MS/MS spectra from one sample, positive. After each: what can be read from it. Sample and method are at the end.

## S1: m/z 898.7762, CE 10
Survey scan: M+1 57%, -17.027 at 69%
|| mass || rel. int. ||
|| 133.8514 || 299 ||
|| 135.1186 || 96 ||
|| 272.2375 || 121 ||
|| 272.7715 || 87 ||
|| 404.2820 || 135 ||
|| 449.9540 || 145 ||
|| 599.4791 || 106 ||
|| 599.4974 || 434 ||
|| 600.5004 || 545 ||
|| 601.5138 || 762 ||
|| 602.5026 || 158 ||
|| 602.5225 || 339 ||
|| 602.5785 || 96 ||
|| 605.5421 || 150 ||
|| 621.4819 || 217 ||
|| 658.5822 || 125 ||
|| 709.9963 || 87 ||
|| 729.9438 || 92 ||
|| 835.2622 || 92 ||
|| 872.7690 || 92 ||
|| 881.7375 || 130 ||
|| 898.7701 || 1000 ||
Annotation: Level 4: C57H104NO6+. RT 550 s.
Fragment ions: 272.2375 C19H30N+; 599.4974 C39H67O4+; 600.5004 C38H66NO4+; 601.5138 C39H69O4+; 602.5225 C39H70O4+•; 602.5785 C44H74+•; 872.7690 C55H102NO6+

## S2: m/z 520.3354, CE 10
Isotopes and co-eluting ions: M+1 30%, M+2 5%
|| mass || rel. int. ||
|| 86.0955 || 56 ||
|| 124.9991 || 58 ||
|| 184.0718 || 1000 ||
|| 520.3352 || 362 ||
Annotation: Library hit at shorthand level: LPC 18:2 | C26H50NO7P | [M+H]+. Belongs to lysophosphatidylcholine. RT 523 s.
Fragment ions: 86.0955 C5H12N+; 124.9991 C2H6O4P+; 184.0718 C5H15NO4P+; 520.3352 C26H51NO7P+ (precursor)

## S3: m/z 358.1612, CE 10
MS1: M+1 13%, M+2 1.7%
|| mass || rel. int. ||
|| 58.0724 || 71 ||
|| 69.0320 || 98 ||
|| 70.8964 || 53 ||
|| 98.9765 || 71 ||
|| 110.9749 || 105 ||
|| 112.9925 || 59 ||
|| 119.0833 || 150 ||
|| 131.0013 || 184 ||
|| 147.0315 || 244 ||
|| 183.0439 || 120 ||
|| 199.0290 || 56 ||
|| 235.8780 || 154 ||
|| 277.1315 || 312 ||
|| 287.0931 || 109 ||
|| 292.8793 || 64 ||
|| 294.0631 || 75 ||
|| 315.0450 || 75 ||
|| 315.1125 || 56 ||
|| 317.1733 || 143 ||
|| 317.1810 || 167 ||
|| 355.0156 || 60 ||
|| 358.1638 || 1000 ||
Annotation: Unknown. RT 487 s.

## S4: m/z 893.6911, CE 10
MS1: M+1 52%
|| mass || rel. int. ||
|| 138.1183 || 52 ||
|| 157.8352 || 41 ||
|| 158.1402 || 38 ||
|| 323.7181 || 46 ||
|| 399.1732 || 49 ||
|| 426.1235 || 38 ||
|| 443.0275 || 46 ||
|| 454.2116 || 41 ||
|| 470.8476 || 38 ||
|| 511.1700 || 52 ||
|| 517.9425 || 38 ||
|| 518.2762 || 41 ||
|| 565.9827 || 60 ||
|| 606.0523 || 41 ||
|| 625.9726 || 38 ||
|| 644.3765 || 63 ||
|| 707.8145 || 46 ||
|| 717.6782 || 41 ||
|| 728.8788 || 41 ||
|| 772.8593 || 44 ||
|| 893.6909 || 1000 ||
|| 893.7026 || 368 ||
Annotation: Not annotated. RT 493 s.

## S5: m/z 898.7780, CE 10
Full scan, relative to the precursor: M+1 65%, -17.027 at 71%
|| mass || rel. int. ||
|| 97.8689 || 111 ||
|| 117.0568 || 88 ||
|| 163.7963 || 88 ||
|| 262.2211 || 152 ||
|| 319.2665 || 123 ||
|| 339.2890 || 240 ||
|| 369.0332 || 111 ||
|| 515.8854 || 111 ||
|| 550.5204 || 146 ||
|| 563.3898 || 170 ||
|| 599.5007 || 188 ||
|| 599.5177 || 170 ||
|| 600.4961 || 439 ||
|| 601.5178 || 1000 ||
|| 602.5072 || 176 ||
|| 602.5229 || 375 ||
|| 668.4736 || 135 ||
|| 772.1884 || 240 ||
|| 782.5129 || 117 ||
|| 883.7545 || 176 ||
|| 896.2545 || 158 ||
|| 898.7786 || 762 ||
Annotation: Composition C57H104NO6+; not identified further. Class: Glycerolipids. (p = 0.99). RT 515 s.
Fragment ions: 339.2890 C21H39O3+; 550.5204 C35H68NO3+; 599.5007 C39H67O4+; 600.4961 C38H66NO4+; 601.5178 C39H69O4+; 883.7545 C56H101NO6+•; 898.7786 C57H104NO6+ (precursor)

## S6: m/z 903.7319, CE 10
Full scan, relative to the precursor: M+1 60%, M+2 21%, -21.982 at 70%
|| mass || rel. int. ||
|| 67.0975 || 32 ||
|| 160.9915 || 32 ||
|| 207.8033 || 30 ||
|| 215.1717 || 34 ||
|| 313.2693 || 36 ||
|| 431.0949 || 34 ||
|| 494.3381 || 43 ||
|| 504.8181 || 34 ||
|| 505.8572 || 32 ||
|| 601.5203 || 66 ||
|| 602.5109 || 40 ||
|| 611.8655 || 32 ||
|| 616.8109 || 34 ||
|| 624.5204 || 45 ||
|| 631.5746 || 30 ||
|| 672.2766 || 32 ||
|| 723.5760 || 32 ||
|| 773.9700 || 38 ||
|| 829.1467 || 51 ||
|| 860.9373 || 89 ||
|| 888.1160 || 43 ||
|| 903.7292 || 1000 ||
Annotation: No annotation. RT 546 s.

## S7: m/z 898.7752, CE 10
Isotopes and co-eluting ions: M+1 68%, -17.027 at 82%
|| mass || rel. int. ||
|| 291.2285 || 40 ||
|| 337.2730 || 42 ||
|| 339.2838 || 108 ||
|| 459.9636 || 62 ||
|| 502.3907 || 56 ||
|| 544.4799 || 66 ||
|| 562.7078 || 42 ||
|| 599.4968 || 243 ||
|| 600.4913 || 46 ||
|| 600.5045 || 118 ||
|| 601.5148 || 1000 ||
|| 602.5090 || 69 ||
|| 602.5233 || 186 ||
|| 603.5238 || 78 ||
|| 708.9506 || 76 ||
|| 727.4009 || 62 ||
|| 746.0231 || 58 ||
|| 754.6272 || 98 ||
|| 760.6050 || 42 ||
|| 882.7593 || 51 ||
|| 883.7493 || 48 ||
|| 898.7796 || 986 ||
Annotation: Level 3: TG 54:5 | C57H100O6 | [M+NH4]+. Only the total of carbons and double bonds is known. RT 561 s.
Fragment ions: 337.2730 C21H37O3+; 502.3907 C31H52NO4+; 601.5148 C39H69O4+; 602.5090 C38H68NO4+; 602.5233 C39H70O4+•; 754.6272 C48H84NO5+; 898.7796 C57H104NO6+ (precursor)

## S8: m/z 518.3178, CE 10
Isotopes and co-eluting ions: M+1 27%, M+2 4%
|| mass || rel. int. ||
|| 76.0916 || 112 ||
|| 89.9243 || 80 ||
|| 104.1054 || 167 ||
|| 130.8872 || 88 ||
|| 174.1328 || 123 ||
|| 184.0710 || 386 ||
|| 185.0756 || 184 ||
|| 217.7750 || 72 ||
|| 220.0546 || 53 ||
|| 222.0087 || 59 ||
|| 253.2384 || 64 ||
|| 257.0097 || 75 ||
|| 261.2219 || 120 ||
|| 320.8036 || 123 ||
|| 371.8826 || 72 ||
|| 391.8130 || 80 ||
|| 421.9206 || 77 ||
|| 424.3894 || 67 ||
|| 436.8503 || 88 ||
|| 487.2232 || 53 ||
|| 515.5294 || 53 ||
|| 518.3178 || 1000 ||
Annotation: Level 3: LPC 18:3 | C26H48NO7P | [M+H]+. RT 501 s.
Fragment ions: 261.2219 C18H29O+; 518.3178 C26H49NO7P+ (precursor)

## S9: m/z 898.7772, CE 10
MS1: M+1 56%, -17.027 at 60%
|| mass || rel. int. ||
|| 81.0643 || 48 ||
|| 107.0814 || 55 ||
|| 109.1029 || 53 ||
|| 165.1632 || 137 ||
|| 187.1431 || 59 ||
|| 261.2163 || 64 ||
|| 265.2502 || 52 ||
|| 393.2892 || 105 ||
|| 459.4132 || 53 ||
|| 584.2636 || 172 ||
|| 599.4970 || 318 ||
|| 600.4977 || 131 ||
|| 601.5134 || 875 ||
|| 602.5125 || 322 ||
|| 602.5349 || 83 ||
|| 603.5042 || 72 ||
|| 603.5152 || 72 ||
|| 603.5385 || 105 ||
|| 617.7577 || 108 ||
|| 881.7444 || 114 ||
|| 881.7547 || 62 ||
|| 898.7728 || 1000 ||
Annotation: Precursor ion composition C57H104NO6+; no structure assigned. RT 563 s.
Fragment ions: 165.1632 C12H21+; 265.2502 C18H33O+; 601.5134 C39H69O4+; 602.5125 C38H68NO4+; 602.5349 C35H72NO6+; 881.7547 C57H101O6+; 898.7728 C57H104NO6+ (precursor)

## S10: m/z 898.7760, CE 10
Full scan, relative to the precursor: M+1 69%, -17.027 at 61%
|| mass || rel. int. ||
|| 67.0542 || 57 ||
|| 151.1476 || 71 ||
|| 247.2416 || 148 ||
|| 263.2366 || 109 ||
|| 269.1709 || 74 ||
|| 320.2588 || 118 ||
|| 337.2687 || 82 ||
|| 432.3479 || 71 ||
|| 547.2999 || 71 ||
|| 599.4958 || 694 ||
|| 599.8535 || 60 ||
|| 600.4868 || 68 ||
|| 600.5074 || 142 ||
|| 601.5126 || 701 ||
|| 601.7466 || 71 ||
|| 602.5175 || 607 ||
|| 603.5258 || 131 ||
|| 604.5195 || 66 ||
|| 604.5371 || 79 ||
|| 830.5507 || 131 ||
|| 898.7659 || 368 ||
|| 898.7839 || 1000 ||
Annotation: Lipid: TG 54:5 (C57H100O6, [M+NH4]+). RT 554 s.
Fragment ions: 67.0542 C5H7+; 151.1476 C11H19+; 247.2416 C18H31+; 263.2366 C18H31O+; 320.2588 C20H34NO2+; 432.3479 C27H46NO3+; 600.5074 C39H68O4+•; 604.5371 C39H72O4+•; 898.7839 C57H104NO6+ (precursor)

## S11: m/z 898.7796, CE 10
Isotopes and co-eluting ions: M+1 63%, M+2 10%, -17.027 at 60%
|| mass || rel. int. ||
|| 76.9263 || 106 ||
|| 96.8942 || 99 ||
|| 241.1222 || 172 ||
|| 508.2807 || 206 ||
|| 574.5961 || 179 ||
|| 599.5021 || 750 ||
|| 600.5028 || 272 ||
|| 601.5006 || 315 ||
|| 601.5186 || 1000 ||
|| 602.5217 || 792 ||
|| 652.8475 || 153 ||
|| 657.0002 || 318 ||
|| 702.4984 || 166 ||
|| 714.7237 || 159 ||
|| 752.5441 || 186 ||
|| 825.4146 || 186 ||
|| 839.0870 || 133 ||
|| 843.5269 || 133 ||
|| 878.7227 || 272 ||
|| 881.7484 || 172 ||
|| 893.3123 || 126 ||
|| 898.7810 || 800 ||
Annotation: Composition C57H104NO6+; not identified further. Class: Glycerolipids. (p = 1.00). RT 516 s.
Fragment ions: 241.1222 C16H17O2+; 599.5021 C39H67O4+; 601.5006 C38H67NO4+•; 601.5186 C39H69O4+; 602.5217 C39H70O4+•; 898.7810 C57H104NO6+ (precursor)

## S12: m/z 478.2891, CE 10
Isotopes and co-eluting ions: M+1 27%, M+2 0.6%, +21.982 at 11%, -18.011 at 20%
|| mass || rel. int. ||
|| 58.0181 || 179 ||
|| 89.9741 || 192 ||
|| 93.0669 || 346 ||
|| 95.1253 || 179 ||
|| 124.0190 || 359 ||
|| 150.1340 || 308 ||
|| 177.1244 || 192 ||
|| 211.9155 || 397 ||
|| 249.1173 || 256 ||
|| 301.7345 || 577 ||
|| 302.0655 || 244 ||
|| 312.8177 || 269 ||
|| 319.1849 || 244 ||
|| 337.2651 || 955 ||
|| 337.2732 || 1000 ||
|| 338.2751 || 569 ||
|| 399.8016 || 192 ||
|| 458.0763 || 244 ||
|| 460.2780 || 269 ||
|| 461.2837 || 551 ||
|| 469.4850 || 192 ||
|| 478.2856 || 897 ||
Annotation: Fragments are those of a lysophosphatidylethanolamine. Mass fits LPE 18:2, C23H44NO7P, as [M+H]+. RT 531 s.
Fragment ions: 337.2732 C21H37O3+; 460.2780 C23H43NO6P+; 478.2856 C23H45NO7P+ (precursor)

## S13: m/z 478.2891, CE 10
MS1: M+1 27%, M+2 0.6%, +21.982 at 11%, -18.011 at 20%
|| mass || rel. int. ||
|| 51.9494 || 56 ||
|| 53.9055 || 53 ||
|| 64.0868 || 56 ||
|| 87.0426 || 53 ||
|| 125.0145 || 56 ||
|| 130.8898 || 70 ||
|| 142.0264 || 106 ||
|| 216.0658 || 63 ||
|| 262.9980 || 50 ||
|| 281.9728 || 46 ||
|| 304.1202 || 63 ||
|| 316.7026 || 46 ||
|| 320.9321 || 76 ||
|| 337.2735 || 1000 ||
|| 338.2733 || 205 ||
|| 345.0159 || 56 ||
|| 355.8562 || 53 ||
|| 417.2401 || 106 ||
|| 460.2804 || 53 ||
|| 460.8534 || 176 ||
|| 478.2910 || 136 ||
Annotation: Lipid: LPE 18:2 (C23H44NO7P, [M+H]+). RT 532 s.
Fragment ions: 142.0264 C2H9NO4P+; 216.0658 C12H10NO3+; 337.2735 C21H37O3+; 417.2401 C21H38O6P+; 460.2804 C23H43NO6P+; 478.2910 C23H45NO7P+ (precursor)

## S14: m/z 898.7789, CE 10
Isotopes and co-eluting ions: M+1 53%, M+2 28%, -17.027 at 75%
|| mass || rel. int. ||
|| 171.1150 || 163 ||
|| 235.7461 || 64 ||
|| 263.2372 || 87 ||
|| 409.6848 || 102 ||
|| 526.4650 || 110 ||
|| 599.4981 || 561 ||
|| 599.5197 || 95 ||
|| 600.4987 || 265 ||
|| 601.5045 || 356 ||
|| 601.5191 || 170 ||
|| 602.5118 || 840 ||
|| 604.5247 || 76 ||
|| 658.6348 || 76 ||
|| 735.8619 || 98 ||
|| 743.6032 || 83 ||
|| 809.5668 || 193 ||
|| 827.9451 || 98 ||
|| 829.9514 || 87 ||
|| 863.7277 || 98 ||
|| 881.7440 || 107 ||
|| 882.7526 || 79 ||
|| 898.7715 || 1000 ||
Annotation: Level 4: C57H104NO6+. RT 547 s.
Fragment ions: 263.2372 C18H31O+; 599.4981 C39H67O4+; 599.5197 C36H71O6+; 601.5045 C38H67NO4+•; 601.5191 C39H69O4+; 602.5118 C38H68NO4+; 604.5247 C38H70NO4+; 658.6348 C40H84NO5+; 882.7526 C56H100NO6+

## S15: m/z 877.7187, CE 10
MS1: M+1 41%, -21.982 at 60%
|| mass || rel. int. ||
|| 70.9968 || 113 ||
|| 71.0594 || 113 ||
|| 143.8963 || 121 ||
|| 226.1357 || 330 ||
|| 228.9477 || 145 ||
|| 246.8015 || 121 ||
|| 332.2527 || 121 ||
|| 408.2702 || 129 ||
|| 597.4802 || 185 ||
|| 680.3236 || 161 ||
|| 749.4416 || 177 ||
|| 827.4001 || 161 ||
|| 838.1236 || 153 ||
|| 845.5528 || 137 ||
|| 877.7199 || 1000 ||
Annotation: No confident match or formula. RT 497 s.

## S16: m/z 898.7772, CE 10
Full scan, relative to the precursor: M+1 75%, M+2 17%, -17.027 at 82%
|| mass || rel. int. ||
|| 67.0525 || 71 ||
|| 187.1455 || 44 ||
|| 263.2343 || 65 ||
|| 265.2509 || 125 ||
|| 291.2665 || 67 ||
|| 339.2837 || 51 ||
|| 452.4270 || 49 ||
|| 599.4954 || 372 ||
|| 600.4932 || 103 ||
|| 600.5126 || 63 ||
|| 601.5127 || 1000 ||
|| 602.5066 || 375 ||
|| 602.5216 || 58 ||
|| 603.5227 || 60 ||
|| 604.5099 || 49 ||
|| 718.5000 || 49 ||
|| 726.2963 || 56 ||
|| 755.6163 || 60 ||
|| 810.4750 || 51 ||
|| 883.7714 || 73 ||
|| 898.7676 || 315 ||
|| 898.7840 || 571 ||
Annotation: triacylglycerol; TG 54:5; C57H100O6; [M+NH4]+. RT 560 s.
Fragment ions: 263.2343 C18H31O+; 265.2509 C18H33O+; 291.2665 C20H35O+; 600.4932 C38H66NO4+; 755.6163 C48H83O6+; 898.7840 C57H104NO6+ (precursor)

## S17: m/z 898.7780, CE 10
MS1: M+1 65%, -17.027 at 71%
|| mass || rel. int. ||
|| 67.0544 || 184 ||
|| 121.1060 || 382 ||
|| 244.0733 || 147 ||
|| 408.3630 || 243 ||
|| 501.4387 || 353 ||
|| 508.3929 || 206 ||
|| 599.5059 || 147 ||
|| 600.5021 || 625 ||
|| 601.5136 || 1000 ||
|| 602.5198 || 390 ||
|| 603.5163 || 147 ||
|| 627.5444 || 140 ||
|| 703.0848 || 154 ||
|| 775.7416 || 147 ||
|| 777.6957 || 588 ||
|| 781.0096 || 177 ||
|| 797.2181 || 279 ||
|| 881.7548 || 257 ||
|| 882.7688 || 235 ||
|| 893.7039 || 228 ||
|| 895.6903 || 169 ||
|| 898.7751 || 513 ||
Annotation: Level 4: C57H104NO6+. RT 514 s.
Fragment ions: 67.0544 C5H7+; 408.3630 C29H46N+; 601.5136 C39H69O4+; 777.6957 C49H93O6+; 881.7548 C57H101O6+; 882.7688 C57H102O6+•; 898.7751 C57H104NO6+ (precursor)

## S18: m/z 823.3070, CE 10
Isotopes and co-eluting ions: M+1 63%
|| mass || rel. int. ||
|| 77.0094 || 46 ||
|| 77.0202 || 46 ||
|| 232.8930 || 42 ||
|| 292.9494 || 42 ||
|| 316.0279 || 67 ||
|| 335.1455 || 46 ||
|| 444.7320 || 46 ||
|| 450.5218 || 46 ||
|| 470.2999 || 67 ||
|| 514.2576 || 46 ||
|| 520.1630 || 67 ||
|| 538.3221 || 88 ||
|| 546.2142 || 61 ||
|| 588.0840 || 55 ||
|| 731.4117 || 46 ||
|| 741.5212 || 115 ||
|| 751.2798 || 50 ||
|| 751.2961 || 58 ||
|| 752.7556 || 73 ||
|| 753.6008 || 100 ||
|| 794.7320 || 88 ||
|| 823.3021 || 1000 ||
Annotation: Not annotated. RT 521 s.

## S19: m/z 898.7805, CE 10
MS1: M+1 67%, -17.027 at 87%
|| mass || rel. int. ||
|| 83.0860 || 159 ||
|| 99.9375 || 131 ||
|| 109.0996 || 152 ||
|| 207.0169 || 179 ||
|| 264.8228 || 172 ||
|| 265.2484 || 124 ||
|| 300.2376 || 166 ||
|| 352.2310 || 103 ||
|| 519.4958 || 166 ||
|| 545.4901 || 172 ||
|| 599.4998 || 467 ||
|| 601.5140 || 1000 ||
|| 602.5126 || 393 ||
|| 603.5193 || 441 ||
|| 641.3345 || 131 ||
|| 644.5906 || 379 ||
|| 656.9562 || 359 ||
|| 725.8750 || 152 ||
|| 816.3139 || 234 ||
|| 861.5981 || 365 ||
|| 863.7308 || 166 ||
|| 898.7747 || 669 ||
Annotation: Precursor ion composition C57H104NO6+; no structure assigned. RT 531 s.
Fragment ions: 83.0860 C6H11+; 207.0169 C9H5NO5+•; 545.4901 C36H65O3+; 599.4998 C39H67O4+; 601.5140 C39H69O4+; 602.5126 C38H68NO4+; 603.5193 C38H69NO4+•; 898.7747 C57H104NO6+ (precursor)

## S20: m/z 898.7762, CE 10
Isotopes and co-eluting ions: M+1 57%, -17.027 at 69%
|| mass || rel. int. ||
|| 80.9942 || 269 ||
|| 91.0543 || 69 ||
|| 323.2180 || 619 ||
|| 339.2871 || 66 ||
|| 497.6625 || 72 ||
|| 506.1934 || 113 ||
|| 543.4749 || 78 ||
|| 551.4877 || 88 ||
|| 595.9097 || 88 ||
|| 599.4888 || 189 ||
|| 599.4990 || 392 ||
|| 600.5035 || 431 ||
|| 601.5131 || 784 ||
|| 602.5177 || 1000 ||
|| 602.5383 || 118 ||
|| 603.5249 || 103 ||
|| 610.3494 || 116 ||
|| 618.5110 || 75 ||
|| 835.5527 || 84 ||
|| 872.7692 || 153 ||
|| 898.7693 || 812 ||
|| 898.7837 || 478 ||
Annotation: [M+NH4]+ of TG 54:5, C57H100O6 (rule-based lipid annotation). RT 549 s.
Fragment ions: 91.0543 C7H7+; 339.2871 C21H39O3+; 543.4749 C36H63O3+; 599.4888 C38H65NO4+•; 599.4990 C39H67O4+; 601.5131 C39H69O4+; 618.5110 C38H68NO5+; 872.7692 C55H102NO6+; 898.7837 C57H104NO6+ (precursor)

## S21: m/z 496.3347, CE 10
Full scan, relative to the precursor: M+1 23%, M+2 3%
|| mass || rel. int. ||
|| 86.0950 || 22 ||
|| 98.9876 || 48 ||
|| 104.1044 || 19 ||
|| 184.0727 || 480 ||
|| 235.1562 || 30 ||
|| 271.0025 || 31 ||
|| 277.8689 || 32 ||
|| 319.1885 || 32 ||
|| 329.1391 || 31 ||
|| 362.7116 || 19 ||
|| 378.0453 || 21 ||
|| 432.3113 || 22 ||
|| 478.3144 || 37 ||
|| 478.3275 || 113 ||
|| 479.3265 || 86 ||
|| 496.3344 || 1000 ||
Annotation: Composition C24H51NO7P+; not identified further. (p = 0.96). RT 561 s.
Fragment ions: 86.0950 C5H12N+; 184.0727 C5H15NO4P+; 478.3275 C24H49NO6P+; 496.3344 C24H51NO7P+ (precursor)

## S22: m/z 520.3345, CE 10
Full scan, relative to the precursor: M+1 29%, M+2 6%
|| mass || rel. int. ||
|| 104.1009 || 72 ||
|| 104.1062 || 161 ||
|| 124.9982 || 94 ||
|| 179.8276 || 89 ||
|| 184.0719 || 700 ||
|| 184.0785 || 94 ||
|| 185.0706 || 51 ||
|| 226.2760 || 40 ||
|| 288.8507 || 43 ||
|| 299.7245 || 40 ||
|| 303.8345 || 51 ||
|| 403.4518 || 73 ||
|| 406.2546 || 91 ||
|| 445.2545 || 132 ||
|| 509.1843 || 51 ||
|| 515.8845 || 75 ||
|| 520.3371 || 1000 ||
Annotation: Lipid: LPC 18:2 (C26H50NO7P, [M+H]+). RT 536 s.
Fragment ions: 104.1062 C5H14NO+; 184.0719 C5H15NO4P+; 445.2545 C22H40NO6P+•; 520.3371 C26H51NO7P+ (precursor)

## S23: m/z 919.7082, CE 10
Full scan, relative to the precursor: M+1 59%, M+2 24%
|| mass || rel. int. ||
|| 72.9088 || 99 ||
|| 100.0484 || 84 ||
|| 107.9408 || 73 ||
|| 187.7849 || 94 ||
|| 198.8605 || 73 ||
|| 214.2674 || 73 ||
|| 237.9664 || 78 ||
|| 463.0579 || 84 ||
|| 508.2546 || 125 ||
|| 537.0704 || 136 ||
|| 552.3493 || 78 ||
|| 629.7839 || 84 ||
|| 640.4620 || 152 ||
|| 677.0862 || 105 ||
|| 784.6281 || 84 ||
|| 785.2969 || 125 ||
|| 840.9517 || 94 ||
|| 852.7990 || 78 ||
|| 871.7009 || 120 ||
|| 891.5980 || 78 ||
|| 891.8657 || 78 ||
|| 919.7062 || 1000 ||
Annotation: No confident match or formula. RT 482 s.

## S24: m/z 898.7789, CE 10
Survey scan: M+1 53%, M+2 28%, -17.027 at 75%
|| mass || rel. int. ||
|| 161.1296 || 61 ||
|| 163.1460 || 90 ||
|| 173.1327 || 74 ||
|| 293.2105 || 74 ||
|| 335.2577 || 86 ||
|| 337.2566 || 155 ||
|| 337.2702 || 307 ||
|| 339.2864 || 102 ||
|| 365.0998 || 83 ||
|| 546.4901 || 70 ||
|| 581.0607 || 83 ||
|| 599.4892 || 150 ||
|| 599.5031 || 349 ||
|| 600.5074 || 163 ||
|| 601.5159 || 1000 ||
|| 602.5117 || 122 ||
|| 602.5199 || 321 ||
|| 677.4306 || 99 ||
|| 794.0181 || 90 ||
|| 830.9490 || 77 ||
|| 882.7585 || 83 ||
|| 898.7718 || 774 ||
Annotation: triacylglycerol; TG 54:5; C57H100O6; [M+NH4]+. RT 548 s.
Fragment ions: 173.1327 C13H17+; 293.2105 C18H29O3+; 335.2577 C21H35O3+; 337.2566 C17H37O6+; 337.2702 C21H37O3+; 339.2864 C21H39O3+; 599.4892 C38H65NO4+•; 599.5031 C39H67O4+; 601.5159 C39H69O4+; 602.5117 C38H68NO4+; 898.7718 C57H104NO6+ (precursor)

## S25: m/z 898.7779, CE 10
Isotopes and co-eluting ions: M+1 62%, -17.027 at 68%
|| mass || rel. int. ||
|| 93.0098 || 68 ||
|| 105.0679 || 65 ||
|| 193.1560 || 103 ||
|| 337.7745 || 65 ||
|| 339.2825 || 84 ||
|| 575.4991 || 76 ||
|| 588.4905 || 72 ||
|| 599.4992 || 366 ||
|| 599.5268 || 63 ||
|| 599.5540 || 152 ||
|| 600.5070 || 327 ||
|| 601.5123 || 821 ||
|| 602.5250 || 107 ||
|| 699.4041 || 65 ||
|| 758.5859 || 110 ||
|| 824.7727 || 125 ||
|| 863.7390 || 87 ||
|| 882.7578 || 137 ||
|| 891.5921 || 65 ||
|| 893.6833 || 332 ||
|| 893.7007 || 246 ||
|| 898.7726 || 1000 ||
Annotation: Lipid: TG 54:5 (C57H100O6, [M+NH4]+). RT 544 s.
Fragment ions: 575.4991 C37H67O4+; 599.4992 C39H67O4+; 600.5070 C39H68O4+•; 602.5250 C39H70O4+•; 898.7726 C57H104NO6+ (precursor)

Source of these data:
Instrument: Waters SYNAPT G2-S
